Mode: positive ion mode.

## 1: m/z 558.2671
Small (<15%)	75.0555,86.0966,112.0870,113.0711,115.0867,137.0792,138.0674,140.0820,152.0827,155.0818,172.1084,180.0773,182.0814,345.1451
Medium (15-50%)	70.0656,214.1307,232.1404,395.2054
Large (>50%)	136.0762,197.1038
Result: C26H36N7O7+; most likely C26H35N7O7 as [M+H]+. No structure assigned. RT = 1.0 min.
Peaks: 395.2054 = C17H27N6O5+ (C9H9NO2 lost); 345.1451 = C18H21N2O5+; 232.1404 = C8H18N5O3+; 214.1307 = C8H16N5O2+; 197.1038 = C8H13N4O2+; 182.0814 = C9H12NO3+; 180.0773 = C8H10N3O2+; 172.1084 = C7H14N3O2+; 155.0818 = C7H11N2O2+; 152.0827 = C7H10N3O+; 140.0820 = C6H10N3O+; 138.0674 = C6H8N3O+; 136.0762 = C8H10NO+; 115.0867 = C5H11N2O+; 113.0711 = C5H9N2O+; 112.0870 = C5H10N3+; 86.0966 = C5H12N+; 75.0555 = C2H7N2O+; 70.0656 = C4H8N+
Candidates for C26H35N7O7 [M+H]+, with the chance of each: N=C(N)NCCCC(NC(=O)CN)C(=O)NC(Cc1ccc(O)cc1)C(=O)NC(Cc1ccc(O)cc1)C(=O)O (in silico) (0.13); none of these (0.87)

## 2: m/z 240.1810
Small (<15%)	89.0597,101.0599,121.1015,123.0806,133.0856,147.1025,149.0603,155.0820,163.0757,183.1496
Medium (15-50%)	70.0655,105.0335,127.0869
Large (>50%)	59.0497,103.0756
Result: Ion formula C10H26NO5+; adduct and structure open. RT = 2.4 min.
Peaks: 147.1025 = C7H15O3+ (C3H11NO2 lost); 123.0806 = C8H11O+ (C2H15NO4 lost); 121.1015 = C9H13+ (CH13NO5 lost); 103.0756 = C5H11O2+ (C5H15NO3 lost); 101.0599 = C5H9O2+ (C5H17NO3 lost); 89.0597 = C4H9O2+ (C6H17NO3 lost); 59.0497 = C3H7O+ (C7H19NO4 lost)

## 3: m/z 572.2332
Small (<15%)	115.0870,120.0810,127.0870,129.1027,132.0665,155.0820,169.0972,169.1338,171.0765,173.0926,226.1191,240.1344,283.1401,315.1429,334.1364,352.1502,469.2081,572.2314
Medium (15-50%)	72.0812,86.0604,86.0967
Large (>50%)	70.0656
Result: C25H35N5NaO9+; most likely C25H35N5O9 as [M+Na]+. No structure assigned. Another ion of the same compound would help confirm this. RT = 2.6 min.
Peaks: 572.2314 = C25H35N5NaO9+ (precursor); 334.1364 = C11H20N5O7+; 240.1344 = C11H18N3O3+; 226.1191 = C10H16N3O3+; 173.0926 = C7H13N2O3+; 171.0765 = C7H11N2O3+; 169.1338 = C9H17N2O+; 169.0972 = C8H13N2O2+; 155.0820 = C7H11N2O2+; 132.0665 = C5H10NO3+; 129.1027 = C6H13N2O+; 127.0870 = C6H11N2O+; 120.0810 = C8H10N+; 115.0870 = C5H11N2O+; 86.0967 = C5H12N+; 86.0604 = C4H8NO+; 72.0812 = C4H10N+; 70.0656 = C4H8N+

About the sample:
Species: Homo sapiens
Mass spectrometer: Q Exactive
This injection: method: C18 LC-MS/MS positive mode DDA, Q Exactive; material: tooth crown (enamel and dentin); treatment: hydrogen peroxide bleaching
Dataset: phase 3 300 human teeth samples
